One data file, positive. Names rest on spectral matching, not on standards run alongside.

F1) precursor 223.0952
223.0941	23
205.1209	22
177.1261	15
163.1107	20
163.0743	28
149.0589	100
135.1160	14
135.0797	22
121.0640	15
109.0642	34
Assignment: Composition C12H15O4+; not identified further. Retention 4.1 min.
Peak formulas, by exact mass: 109.0642: C7H9O+; 121.0640: C8H9O+; 135.0797: C9H11O+ loss of C3H4O3; 135.1160: C10H15+ loss of C2O4; 149.0589: C9H9O2+ loss of C3H6O2; 163.0743: C10H11O2+ loss of C2H4O2; 223.0941: C12H15O4+ precursor

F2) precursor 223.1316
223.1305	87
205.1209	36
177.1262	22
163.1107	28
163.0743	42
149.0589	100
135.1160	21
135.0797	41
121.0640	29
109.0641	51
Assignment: Composition C13H19O3+; not identified further. Retention 4.1 min.
Peak formulas, by exact mass: 109.0641: C7H9O+; 121.0640: C8H9O+; 135.0797: C9H11O+ loss of C4H8O2; 135.1160: C10H15+ loss of C3H4O3; 149.0589: C9H9O2+ loss of C4H10O; 163.0743: C10H11O2+ loss of C3H8O; 163.1107: C11H15O+ loss of C2H4O2; 177.1262: C12H17O+ loss of CH2O2; 205.1209: C13H17O2+ loss of H2O; 223.1305: C13H19O3+ precursor

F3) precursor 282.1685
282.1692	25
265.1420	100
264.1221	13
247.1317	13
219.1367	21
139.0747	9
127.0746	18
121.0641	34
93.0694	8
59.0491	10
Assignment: Composition C15H24NO4+; not identified further. Retention 4.1 min.
Peak formulas, by exact mass: 59.0491: C3H7O+; 93.0694: C7H9+; 121.0641: C8H9O+; 127.0746: C7H11O2+; 139.0747: C8H11O2+; 219.1367: C14H19O2+ loss of CH5NO2; 247.1317: C15H19O3+ loss of H2O + NH3; 265.1420: C15H21O4+ loss of NH3; 282.1692: C15H24NO4+ precursor

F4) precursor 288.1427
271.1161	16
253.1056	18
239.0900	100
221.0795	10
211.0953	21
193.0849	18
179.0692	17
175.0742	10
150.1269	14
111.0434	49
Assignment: C13H22NO6+; most likely C13H18O6 as [M+NH4]+. No structure assigned. Retention 4.1 min.
Peak formulas, by exact mass: 111.0434: C6H7O2+; 150.1269: C10H16N+; 175.0742: C11H11O2+; 179.0692: C10H11O3+; 193.0849: C11H13O3+ loss of C2H9NO3; 211.0953: C11H15O4+ loss of C2H7NO2; 221.0795: C12H13O4+ loss of CH9NO2; 239.0900: C12H15O5+ loss of CH7NO; 253.1056: C13H17O5+ loss of H2O + NH3; 271.1161: C13H19O6+ loss of NH3

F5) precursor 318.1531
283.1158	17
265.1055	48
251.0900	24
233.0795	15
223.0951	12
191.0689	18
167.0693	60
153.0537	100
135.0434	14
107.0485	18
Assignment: C14H24NO7+; most likely C14H20O7 as [M+NH4]+. No structure assigned. Retention 4.1 min.
Peak formulas, by exact mass: 107.0485: C7H7O+; 135.0434: C8H7O2+; 153.0537: C8H9O3+; 167.0693: C9H11O3+; 191.0689: C11H11O3+; 223.0951: C12H15O4+ loss of C2H9NO3; 233.0795: C13H13O4+ loss of CH11NO3; 251.0900: C13H15O5+ loss of CH9NO2; 265.1055: C14H17O5+ loss of 2 H2O + NH3; 283.1158: C14H19O6+ loss of H2O + NH3

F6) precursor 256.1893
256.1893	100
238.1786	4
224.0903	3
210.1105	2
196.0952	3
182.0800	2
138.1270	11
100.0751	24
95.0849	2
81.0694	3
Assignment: Composition C14H26NO3+; not identified further. Retention 4.1 min.
Peak formulas, by exact mass: 81.0694: C6H9+; 95.0849: C7H11+; 100.0751: C5H10NO+; 138.1270: C9H16N+; 238.1786: C14H24NO2+ loss of H2O; 256.1893: C14H26NO3+ precursor

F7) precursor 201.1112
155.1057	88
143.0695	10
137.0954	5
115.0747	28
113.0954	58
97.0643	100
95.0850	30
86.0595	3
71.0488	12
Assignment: Composition C10H17O4+; not identified further. May be an in-source fragment. Retention 4.1 min.
Peak formulas, by exact mass: 71.0488: C4H7O+; 95.0850: C7H11+; 97.0643: C6H9O+; 113.0954: C7H13O+ loss of C3H4O3; 115.0747: C6H11O2+ loss of C4H6O2; 137.0954: C9H13O+ loss of CH2O2 + H2O; 143.0695: C7H11O3+ loss of C3H6O; 155.1057: C9H15O2+ loss of CH2O2

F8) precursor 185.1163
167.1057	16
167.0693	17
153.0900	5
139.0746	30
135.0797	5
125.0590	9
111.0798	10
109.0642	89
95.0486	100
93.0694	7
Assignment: C10H17O3+; most likely C10H16O3 as [M+H]+. No structure assigned. Retention 4.2 min.
Peak formulas, by exact mass: 93.0694: C7H9+ loss of C3H8O3; 95.0486: C6H7O+ loss of C4H10O2; 109.0642: C7H9O+ loss of C3H8O2; 111.0798: C7H11O+ loss of C3H6O2; 125.0590: C7H9O2+ loss of C3H8O; 135.0797: C9H11O+ loss of CH6O2; 139.0746: C8H11O2+ loss of C2H6O; 153.0900: C9H13O2+ loss of CH4O; 167.1057: C10H15O2+ loss of H2O

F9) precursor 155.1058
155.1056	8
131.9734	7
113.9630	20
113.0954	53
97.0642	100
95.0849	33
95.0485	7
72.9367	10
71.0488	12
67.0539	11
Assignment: Composition C9H15O2+; not identified further. Co-elutes with F7, which gives this ion as a fragment: possibly formed in the source. Retention 4.2 min.
Peak formulas, by exact mass: 67.0539: C5H7+ loss of C4H8O2; 71.0488: C4H7O+ loss of C5H8O; 95.0485: C6H7O+ loss of C3H8O; 95.0849: C7H11+ loss of C2H4O2; 97.0642: C6H9O+ loss of C3H6O; 113.0954: C7H13O+ loss of C2H2O; 155.1056: C9H15O2+ precursor

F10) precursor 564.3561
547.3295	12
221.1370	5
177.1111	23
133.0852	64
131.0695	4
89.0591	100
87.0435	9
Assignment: dodecaethylene glycol, C24H50O13, [M+NH4]+, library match (level 2). SMILES OCCOCCOCCOCCOCCOCCOCCOCCOCCOCCOCCOCCO. Retention 4.2 min.
Peak formulas, by exact mass: 87.0435: C4H7O2+; 89.0591: C4H9O2+ (*CCOCCO); 131.0695: C6H11O3+; 133.0852: C6H13O3+ (*CCOCCOCCO); 177.1111: C8H17O4+ (*CCOCCOCCOCCO); 221.1370: C10H21O5+ (*CCOCCOCCOCCOCCO); 547.3295: C24H51O13+ loss of NH3

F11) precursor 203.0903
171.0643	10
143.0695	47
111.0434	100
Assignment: C9H15O5+; most likely C9H14O5 as [M+H]+. No structure assigned. Retention 4.2 min.
Structure candidates for C9H14O5 [M+H]+, most likely first: dimethyl 4-oxoheptanedioate, COC(=O)CCC(=O)CCC(=O)OC 0.14; other 0.86
Peak formulas, by exact mass: 111.0434: C6H7O2+ loss of C3H8O3; 143.0695: C7H11O3+ loss of C2H4O2; 171.0643: C8H11O4+ loss of CH4O

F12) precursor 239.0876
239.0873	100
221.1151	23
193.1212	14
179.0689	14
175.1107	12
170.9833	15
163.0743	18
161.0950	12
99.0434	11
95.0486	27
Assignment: Composition C10H16NaO5+; not identified further. Another ion of the same compound would help confirm this. Retention 4.2 min.
Peak formulas, by exact mass: 95.0486: C6H7O+; 99.0434: C5H7O2+; 163.0743: C10H11O2+ loss of H5NaO3; 179.0689: C10H11O3+ loss of H5NaO2; 239.0873: C10H16NaO5+ precursor

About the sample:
Listed for the study as a whole: environmental samples, Synechococcus
Acquired on: Q Exactive Plus
Preparation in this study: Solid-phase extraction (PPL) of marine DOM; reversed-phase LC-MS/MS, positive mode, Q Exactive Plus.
Method: positive mode MS2, Q Exactive Plus
Material: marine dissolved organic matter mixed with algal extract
Project: DOM Inter-Laboratory-LCMS-2021-Lab030
